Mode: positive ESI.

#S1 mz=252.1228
55.0547:19[C4H7+] 70.0655:9[C4H8N+] 72.0810:9[C4H10N+] 79.0214:21 83.0493:9[C5H7O+] 84.0809:17[C5H10N+] 86.0965:9[C5H12N+] 87.0441:5[C4H7O2+] 101.0598:28[C5H9O2+] 114.0666:7 120.0810:36[C8H10N+] 123.0917:5 129.1024:5 136.0621:5 136.0760:18[C8H10NO+] 148.0759:21[C9H10NO+] 148.1121:6[C10H14N+] 152.0707:40[C8H10NO2+] 153.1023:19 154.0500:5[C7H8NO3+ (C6H10O lost)] 165.0547:10[C9H9O3+ (C4H9NO lost)] 182.0815:14[C9H12NO3+ (C4H6O lost)] 193.0977:5 194.0818:8[C10H12NO3+ (C3H6O lost)] 206.1175:6[C12H16NO2+ (CH2O2 lost)] 207.1128:7 208.0969:5[C11H14NO3+ (C2H4O lost)] 233.1576:6 234.0755:5 234.1122:6[C13H16NO3+ (H2O lost)] 235.1077:8 235.1440:10 236.0663:5 236.0915:11[C12H14NO4+ (CH4 lost)] 236.1281:10 252.1230:100[C13H18NO4+ (precursor)]
Annotation?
Ion formula C13H18NO4+; adduct and structure open. Observed at 30 s.

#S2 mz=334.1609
60.0449:5[C2H6NO+] 70.0654:8[C4H8N+] 72.0810:9[C4H10N+] 74.0603:10[C3H8NO+] 81.0338:4 84.0446:5[C4H6NO+] 84.0809:12[C5H10N+] 86.0965:57[C5H12N+] 87.0554:10[C3H7N2O+] 88.0395:4 88.1124:3 101.0710:12[C4H9N2O+] 110.0716:3 116.0709:6[C5H10NO2+] 120.0811:4 125.0237:12[C6H5O3+] 127.0393:3 128.0710:5[C6H10NO2+] 128.1074:5[C7H14NO+] 129.1028:4 130.0503:4 142.1228:8[C8H16NO+] 143.1181:8[C7H15N2O+] 158.1178:3 164.1074:5[C10H14NO+] 173.1287:100[C8H17N2O2+] 174.1320:9 187.1083:3 187.1444:80[C9H19N2O2+] 188.1481:10 189.0872:3 200.1290:5[C10H18NO3+] 201.1237:23[C9H17N2O3+] 205.0978:5[C11H13N2O2+] 215.1391:14[C10H19N2O3+] 281.1497:12
Best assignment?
Ion C13H24N3O7+, likely [M+H]+ of C13H23N3O7; structure open. Observed at 30 s.

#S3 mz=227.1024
70.0654:100[C4H8N+] 71.0688:4 84.0445:22[C4H6NO+] 84.0809:3 101.0598:5[C5H9O2+] 110.0602:4[C6H8NO+] 113.9639:6 116.0707:5[C5H10NO2+] 164.1072:4 167.0704:8[C9H11O3+ (CH4N2O lost)] 167.0815:4 181.0973:49[C9H13N2O2+ (CH2O2 lost)] 182.1009:5 191.1180:3 192.1020:6 209.0923:53[C10H13N2O3+ (H2O lost)] 209.1285:8 210.0957:7 210.1126:14 227.1023:21[C10H15N2O4+ (precursor)]
Identity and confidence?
Ion formula C10H15N2O4+; adduct and structure open. Observed at 30 s.

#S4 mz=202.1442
69.0702:9[C5H9+] 70.0654:7[C4H8N+] 72.0810:10[C4H10N+] 84.0445:12[C4H6NO+] 84.0809:17[C5H10N+] 84.9598:5 86.0965:64[C5H12N+] 88.0393:17[C3H6NO2+] 97.0285:7[C5H5O2+] 98.0601:9[C5H8NO+] 98.0965:41[C6H12N+] 100.0757:16[C5H10NO+] 101.0598:14[C5H9O2+] 102.0550:8[C4H8NO2+] 102.0914:11[C5H12NO+] 112.0758:8[C6H10NO+ (C4H10O2 lost)] 114.0552:8[C5H8NO2+ (C5H12O lost)] 116.1071:40[C6H14NO+ (C4H6O2 lost)] 130.0502:12[C5H8NO3+ (C5H12 lost)] 130.0865:32[C6H12NO2+ (C4H8O lost)] 132.1022:40[C6H14NO2+ (C4H6O lost)] 138.0553:5 140.0708:8[C7H10NO2+ (C3H10O lost)] 142.0502:12 144.0657:11[C6H10NO3+ (C4H10 lost)] 144.1021:100[C7H14NO2+ (C3H6O lost)] 145.1054:9 156.0656:15 156.1019:6[C8H14NO2+ (C2H6O lost)] 156.1383:23[C9H18NO+ (CH2O2 lost)] 157.1337:11 158.1175:22[C8H16NO2+ (C2H4O lost)] 184.0608:14 184.0971:18 186.1490:13 202.1440:16[C10H20NO3+ (precursor)]
What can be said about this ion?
Ion C10H20NO3+, likely [M+H]+ of C10H19NO3; structure open. Observed at 30 s.
Possible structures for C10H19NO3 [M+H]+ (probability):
- CC(=O)CCNC(CC(C)C)C(=O)O (in silico): 0.13
- CC(=O)CC(C)NC(C(=O)O)C(C)C: 0.07
- something else: 0.80

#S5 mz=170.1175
69.0338:12[C4H5O+] 70.0654:22[C4H8N+] 72.0446:16[C3H6NO+ (C6H10O lost)] 72.0810:13[C4H10N+ (C5H6O2 lost)] 79.0544:15[C6H7+ (C3H9NO2 lost)] 81.0337:20[C5H5O+ (C4H11NO lost)] 81.0700:12[C6H9+ (C3H7NO2 lost)] 83.0493:13[C5H7O+ (C4H9NO lost)] 84.0445:11[C4H6NO+ (C5H10O lost)] 86.0965:31[C5H12N+ (C4H4O2 lost)] 89.0710:15 95.0492:22[C6H7O+ (C3H9NO lost)] 97.0648:15[C6H9O+ (C3H7NO lost)] 98.0601:19[C5H8NO+ (C4H8O lost)] 100.1121:58[C6H14N+ (C3H2O2 lost)] 107.0856:13[C8H11+ (CH5NO2 lost)] 109.0650:21[C7H9O+ (C2H7NO lost)] 110.0965:15[C7H12N+ (C2H4O2 lost)] 111.0442:21[C6H7O2+ (C3H9N lost)] 111.0806:33[C7H11O+ (C2H5NO lost)] 112.0758:16[C6H10NO+ (C3H6O lost)] 115.0867:13 121.0843:12 124.0759:20[C7H10NO+ (C2H6O lost)] 125.0599:34[C7H9O2+ (C2H7N lost)] 125.0963:15[C8H13O+ (CH3NO lost)] 126.0550:13[C6H8NO2+ (C3H8 lost)] 130.9667:19 148.9771:16 152.0707:14 152.1071:14[C9H14NO+ (H2O lost)] 153.0185:12 153.0547:13 153.0660:15 153.0911:36[C9H13O2+ (NH3 lost)] 170.1176:100[C9H16NO2+ (precursor)]
What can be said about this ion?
Ion formula C9H16NO2+; adduct and structure open. Observed at 31 s.

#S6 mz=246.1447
56.0499:6[C3H6N+] 69.0702:19[C5H9+] 70.0654:7[C4H8N+] 72.0810:9[C4H10N+] 84.0445:6[C4H6NO+] 84.0808:9[C5H10N+] 85.0397:7[C3H5N2O+] 86.0601:7[C4H8NO+] 86.0965:50[C5H12N+] 87.0441:8[C4H7O2+] 87.0553:33[C3H7N2O+] 98.0237:16[C4H4NO2+] 100.0757:18[C5H10NO+] 101.0598:21[C5H9O2+] 104.0529:9 104.0706:12[C4H10NO2+] 110.0237:12[C5H4NO2+] 116.0707:17[C5H10NO2+] 118.0864:14[C5H12NO2+] 121.0649:7[C8H9O+] 124.0396:11[C6H6NO2+] 124.0873:6[C6H10N3+] 132.1021:17[C6H14NO2+] 141.1025:55[C7H13N2O+] 143.1181:17[C7H15N2O+] 155.1179:8[C8H15N2O+ (C2H5NO3 lost)] 166.0863:68[C9H12NO2+ (CH8N2O2 lost)] 167.0896:7 183.1131:12[C9H15N2O2+ (CH5NO2 lost)] 187.1080:36[C8H15N2O3+ (C2H5NO lost)] 200.1284:6 200.1395:24[C9H18N3O2+ (CH2O2 lost)] 212.0919:68 213.0952:9 229.1182:31[C10H17N2O4+ (NH3 lost)] 246.1445:100[C10H20N3O4+ (precursor)]
What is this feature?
Ion C10H20N3O4+, likely [M+H]+ of C10H19N3O4; structure open. Observed at 33 s.
Possible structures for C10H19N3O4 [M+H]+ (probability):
- Asparaginyl-Isoleucine, CCC(C)C(NC(=O)C(N)CC(N)=O)C(=O)O: 0.18
- Asn-Leu, CC(C)CC(NC(=O)C(N)CC(N)=O)C(=O)O: 0.04
- something else: 0.78

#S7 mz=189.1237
69.0702:4[C5H9+] 75.0555:24[C2H7N2O+] 86.0965:100[C5H12N+] 87.0998:5 126.0915:7[C7H12NO+ (CH5NO2 lost)] 132.1021:50[C6H14NO2+ (C2H3NO lost)] 133.1054:3 143.1181:74[C7H15N2O+ (CH2O2 lost)] 144.1021:6[C7H14NO2+ (CH3NO lost)] 144.1213:6 172.0968:3 189.1236:3[C8H17N2O3+ (precursor)]
Best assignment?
Ion C8H17N2O3+, likely [M+H]+ of C8H16N2O3; structure open. Observed at 33 s.
Possible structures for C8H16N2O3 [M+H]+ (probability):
- Gly-Ile, CCC(C)C(NC(=O)CN)C(=O)O: 0.15
- Gly-Leu, CC(C)CC(NC(=O)CN)C(=O)O: 0.12
- something else: 0.73

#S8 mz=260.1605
69.0702:5[C5H9+] 81.0336:3 83.0605:24[C4H7N2+] 84.0445:44[C4H6NO+] 84.0809:7[C5H10N+] 86.0601:6[C4H8NO+] 86.0965:77[C5H12N+] 96.0444:15[C5H6NO+] 97.0284:3 99.0440:3 100.0757:8[C5H10NO+] 101.0710:4[C4H9N2O+] 102.0550:7[C4H8NO2+] 123.0442:6[C7H7O2+] 129.0660:29[C5H9N2O2+] 132.1022:41[C6H14NO2+] 142.0500:6[C6H8NO3+] 142.0868:4 143.1181:19[C7H15N2O+] 157.1336:4[C8H17N2O+] 165.0546:4 169.1336:3 171.1129:5[C8H15N2O2+ (C3H7NO2 lost)] 188.0918:4[C8H14NO4+ (C3H8N2 lost)] 196.1448:16[C10H18N3O+ (CH2O2 + H2O lost)] 197.1289:100[C10H17N2O2+ (CH5NO2 lost)] 198.1324:10 225.1233:5[C11H17N2O3+ (H2O + NH3 lost)] 242.0659:6 242.1498:89[C11H20N3O3+ (H2O lost)] 243.1339:55[C11H19N2O4+ (NH3 lost)] 243.1528:10 244.1371:6 260.1608:6[C11H22N3O4+ (precursor)]
Annotation?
Ion C11H22N3O4+, likely [M+H]+ of C11H21N3O4; structure open. Likely class: Carboxylic acids and derivatives. Observed at 33 s.
Possible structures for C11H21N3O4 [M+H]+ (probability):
- Gln-Ile, CCC(C)C(NC(=O)C(N)CCC(N)=O)C(=O)O: 0.10
- Gln-Leu, CC(C)CC(NC(=O)C(N)CCC(N)=O)C(=O)O: 0.06
- something else: 0.84

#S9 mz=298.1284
69.0338:4[C4H5O+] 73.0650:6 85.0285:14[C4H5O2+] 87.0315:6 87.0441:5[C4H7O2+] 91.0542:14[C7H7+] 97.0284:3[C5H5O2+] 101.0597:4 108.0445:6 115.0392:3 120.0809:40[C8H10N+] 121.0842:4 127.0390:3[C6H7O3+] 130.0654:7[C9H8N+] 131.0498:4[C9H7O+] 131.0579:17 132.0810:16[C9H10N+] 144.0809:10[C10H10N+] 145.0497:4 156.0808:12[C11H10N+] 162.0913:4[C10H12NO+] 166.0864:12[C9H12NO2+] 174.0915:4[C11H12NO+] 178.0864:5[C10H12NO2+] 195.0115:4 198.0917:10[C13H12NO+] 216.1019:15[C13H14NO2+ (CH6O4 lost)] 234.1124:91[C13H16NO3+ (CH2O2 + H2O lost)] 235.1159:11 244.0968:7[C14H14NO3+ (3 H2O lost)] 252.1230:15[C13H18NO4+ (CH2O2 lost)] 262.1073:74[C14H16NO4+ (2 H2O lost)] 263.1107:14 280.1178:100[C14H18NO5+ (H2O lost)] 281.1213:17 298.1278:7[C14H20NO6+ (precursor)]
Which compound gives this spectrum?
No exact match. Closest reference: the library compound, O=CC(NC(Cc1ccccc1)C(=O)O)C(O)C(O)C(O)CO ([M+H]+ 328.1391), shifted by -30.0106 (-CH2O). 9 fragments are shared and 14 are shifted. Likely C14H19NO6, observed as [M+H]+. The scaffold is a hypothesis. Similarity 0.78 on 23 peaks. Observed at 34 s.

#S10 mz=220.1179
60.0448:16 69.0701:4[C5H9+] 72.0446:8[C3H6NO+] 85.0648:7[C5H9O+] 86.0965:12[C5H12N+] 90.0549:100[C3H8NO2+] 91.0583:3 95.0491:4[C6H7O+] 98.0237:7[C4H4NO2+] 103.0754:7[C5H11O2+] 116.0343:16[C4H6NO3+] 124.0759:11[C7H10NO+ (C2H8O4 lost)] 132.1021:15 142.0864:7[C7H12NO2+ (C2H6O3 lost)] 173.1286:8 174.1125:3[C8H16NO3+ (CH2O2 lost)] 184.0970:22[C9H14NO3+ (2 H2O lost)] 202.1077:32[C9H16NO4+ (H2O lost)] 202.1441:4 203.1110:3 220.1179:32[C9H18NO5+ (precursor)]
Identity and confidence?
pantothenic acid, C9H17NO5, [M+H]+, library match (level 2). SMILES CC(C)(CO)C(O)C(=O)NCCC(=O)O. Observed at 35 s.

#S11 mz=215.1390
55.0547:3[C4H7+] 70.0654:10[C4H8N+ pyrrolinium (proline/pyrrolidine immonium)] 72.0811:51[C4H10N+ valine immonium] 86.0965:4[C5H12N+] 116.0707:100[C5H10NO2+ (C5H9NO lost)] 117.0740:6 198.0765:3 215.1390:12[C10H19N2O3+ (precursor)]
What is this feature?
[M+H]+, C10H18N2O3, CC(C)C(N)C(=O)N1CCCC1C(=O)O, Valylproline [level 2]. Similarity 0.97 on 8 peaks. Observed at 35 s.

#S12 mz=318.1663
55.0549:4[C4H7+] 60.0450:5[C2H6NO+] 70.0654:10[C4H8N+] 72.0810:16[C4H10N+] 84.0445:8[C4H6NO+] 84.0811:6[C5H10N+] 86.0965:100[C5H12N+] 87.0555:7[C3H7N2O+] 87.1000:5 101.0600:7[C5H9O2+] 102.0551:10[C4H8NO2+] 116.0707:10[C5H10NO2+] 125.0235:10[C6H5O3+] 130.0502:12[C5H8NO3+] 130.0867:4[C6H12NO2+] 134.0818:6[C5H12NO3+] 141.1026:9[C7H13N2O+] 143.1181:67[C7H15N2O+] 148.0607:29[C5H10NO4+] 155.1183:7[C8H15N2O+] 156.1019:9[C8H14NO2+] 157.0495:12[C7H9O4+] 159.0918:9[C10H11N2+] 159.1133:6[C7H15N2O2+] 170.0602:4 171.1129:12[C8H15N2O2+] 173.1287:33[C8H17N2O2+] 174.1129:11[C8H16NO3+] 183.1131:11[C9H15N2O2+] 185.1653:7[C10H21N2O+] 187.1084:5[C8H15N2O3+] 200.1398:20[C9H18N3O2+] 201.1238:40[C9H17N2O3+] 202.1275:6 215.1396:5[C10H19N2O3+] 229.1188:5[C10H17N2O4+ (C3H7NO2 lost)]
Identity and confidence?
Ion C13H24N3O6+, likely [M+H]+ of C13H23N3O6; structure open. Observed at 35 s.

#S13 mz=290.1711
60.0449:4[C2H6NO+] 60.0812:23[C3H10N+] 70.0654:10[C4H8N+] 72.0811:4 81.0335:3 83.0492:5[C5H7O+] 84.0809:7[C5H10N+] 85.0285:100[C4H5O2+] 86.0319:4 86.0965:36[C5H12N+] 87.0554:5[C3H7N2O+] 100.0758:4[C5H10NO+] 101.0598:28[C5H9O2+] 103.0392:7[C4H7O3+] 111.0442:4[C6H7O2+] 116.0708:5[C5H10NO2+] 120.0658:10[C4H10NO3+] 126.0551:3 126.0915:8[C7H12NO+] 128.1074:4 129.0548:38[C6H9O3+] 143.1181:32[C7H15N2O+] 144.1022:19[C7H14NO2+] 154.0863:8[C8H12NO2+] 173.1287:56[C8H17N2O2+] 174.1321:7 191.1182:34[C11H15N2O+ (CH9NO4 lost)] 201.1238:9[C9H17N2O3+ (C3H7NO2 lost)] 213.0760:6 226.0712:6 228.1230:3 231.0863:38 232.0900:5 250.8805:3 268.8915:10 272.1605:3
What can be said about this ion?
Ion formula C12H24N3O5+; adduct and structure open. Observed at 35 s.

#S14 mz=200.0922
84.0445:5[C4H6NO+] 86.0965:4[C5H12N+] 88.0393:8[C3H6NO2+] 126.0915:15[C7H12NO+ (C2H2O3 lost)] 128.9510:3 130.0502:4[C5H8NO3+ (C4H6O lost)] 137.0599:4 154.0863:100[C8H12NO2+ (CH2O2 lost)] 155.0704:9[C8H11O3+ (CH3NO lost)] 155.0896:8 182.0815:7[C9H12NO3+ (H2O lost)] 200.0921:23[C9H14NO4+ (precursor)]
What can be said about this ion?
Tentative composition C9H14NO4+. Observed at 36 s.

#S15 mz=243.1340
70.0655:19[C4H8N+] 72.0810:17[C4H10N+] 81.0337:7[C5H5O+] 83.0606:14[C4H7N2+] 84.0445:79[C4H6NO+] 84.0809:19[C5H10N+] 86.0601:7[C4H8NO+] 86.0965:100[C5H12N+] 95.0492:8[C6H7O+] 97.0649:9[C6H9O+] 100.0757:14[C5H10NO+] 100.1121:23[C6H14N+] 101.0599:11[C5H9O2+] 111.0441:10[C6H7O2+] 112.0757:7[C6H10NO+] 114.0665:25 116.0707:8[C5H10NO2+] 121.0650:11[C8H9O+] 129.0660:28[C5H9N2O2+] 129.1024:11[C6H13N2O+] 130.0502:10[C5H8NO3+] 130.0866:7[C6H12NO2+] 132.1022:42[C6H14NO2+] 142.0500:16[C6H8NO3+] 154.0864:22[C8H12NO2+ (C3H7NO2 lost)] 180.0656:11[C9H10NO3+ (C2H9NO lost)] 197.1289:82[C10H17N2O2+ (CH2O2 lost)] 198.0766:7[C9H12NO4+ (C2H7N lost)] 198.1128:8[C10H16NO3+ (CH3NO lost)] 198.1323:10 200.0924:23[C9H14NO4+ (C2H5N lost)] 210.1242:11 225.1237:9[C11H17N2O3+ (H2O lost)] 226.1076:7[C11H16NO4+ (NH3 lost)] 226.1441:7 243.1338:64[C11H19N2O4+ (precursor)]
Annotation?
Ion formula C11H19N2O4+; adduct and structure open. Observed at 36 s.

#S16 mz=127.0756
55.0183:4[C3H3O+ (C4H8O lost)] 55.0547:6[C4H7+ (C3H4O2 lost)] 57.0340:12[C3H5O+ (C4H6O lost)] 67.0546:7[C5H7+ (C2H4O2 lost)] 69.0702:5[C5H9+ (C2H2O2 lost)] 71.0494:12[C4H7O+ (C3H4O lost)] 79.0544:20[C6H7+ (CH4O2 lost)] 81.0336:22[C5H5O+ (C2H6O lost)] 81.0700:69[C6H9+ (CH2O2 lost)] 82.0652:16 82.0733:4 83.0493:15[C5H7O+ (C2H4O lost)] 84.0445:5 84.9598:5 85.0285:100[C4H5O2+ (C3H6 lost)] 85.0649:13[C5H9O+ (C2H2O lost)] 86.0319:5 86.9927:3 96.0444:14 99.0442:4 99.0805:3 100.0244:10 100.0392:3 100.0758:6 105.0034:6 108.0445:3 109.0285:17 109.0650:18[C7H9O+ (H2O lost)] 110.0602:8 111.0442:21[C6H7O2+ (CH4 lost)] 127.0756:39[C7H11O2+ (precursor)]
Best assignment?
Ion formula C7H11O2+; adduct and structure open. Observed at 38 s.

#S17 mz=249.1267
56.0499:41[C3H6N+] 61.0110:9[C2H5S+] 70.0654:4[C4H8N+] 72.0810:10[C4H10N+] 74.0603:5[C3H8NO+] 86.0965:3[C5H12N+] 104.0529:100[C4H10NS+] 105.0563:5 106.0489:3 107.0855:5 116.0708:5[C5H10NO2+] 118.0864:5[C5H12NO2+] 125.0964:11 137.0461:4 142.0866:7 188.0922:5 201.1238:11[C9H17N2O3+ (CH4S lost)] 249.1247:12[C10H21N2O3S+ (precursor)]
What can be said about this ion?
C10H20N2O3S, [M+H]+: met-val or an isomer (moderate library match). CSCCC(N)C(=O)NC(C(=O)O)C(C)C. Observed at 39 s.

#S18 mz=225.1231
55.0547:15[C4H7+] 70.0654:17[C4H8N+] 82.0653:12[C5H8N+] 83.0493:6[C5H7O+] 84.0445:22[C4H6NO+] 87.0441:3 93.0699:4 100.0757:3 101.0598:27[C5H9O2+] 107.0604:6[C6H7N2+] 108.0444:7[C6H6NO+] 112.0757:3 116.0708:32[C5H10NO2+] 123.0443:4[C7H7O2+] 124.0759:5[C7H10NO+] 125.0711:7[C6H9N2O+] 126.0552:44[C6H8NO2+ (C5H9NO lost)] 127.0391:5[C6H7O3+ (C5H10N2 lost)] 148.0996:5 152.0706:5[C8H10NO2+ (C3H7NO lost)] 162.0550:4 163.1230:7[C10H15N2+ (CH2O3 lost)] 166.0863:5[C9H12NO2+ (C2H5NO lost)] 167.0704:3 180.0657:15[C9H10NO3+ (C2H7N lost)] 180.1022:4 181.0971:7[C9H13N2O2+ (C2H4O lost)] 189.1028:8[C11H13N2O+ (2 H2O lost)] 190.0976:3 207.1130:100[C11H15N2O2+ (H2O lost)] 208.0608:5 208.0970:19[C11H14NO3+ (NH3 lost)] 208.1081:5 208.1167:13 209.0921:10[C10H13N2O3+ (CH4 lost)] 225.1229:31[C11H17N2O3+ (precursor)]
What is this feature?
Ion C11H17N2O3+, likely [M+H]+ of C11H16N2O3; structure open. Observed at 39 s.
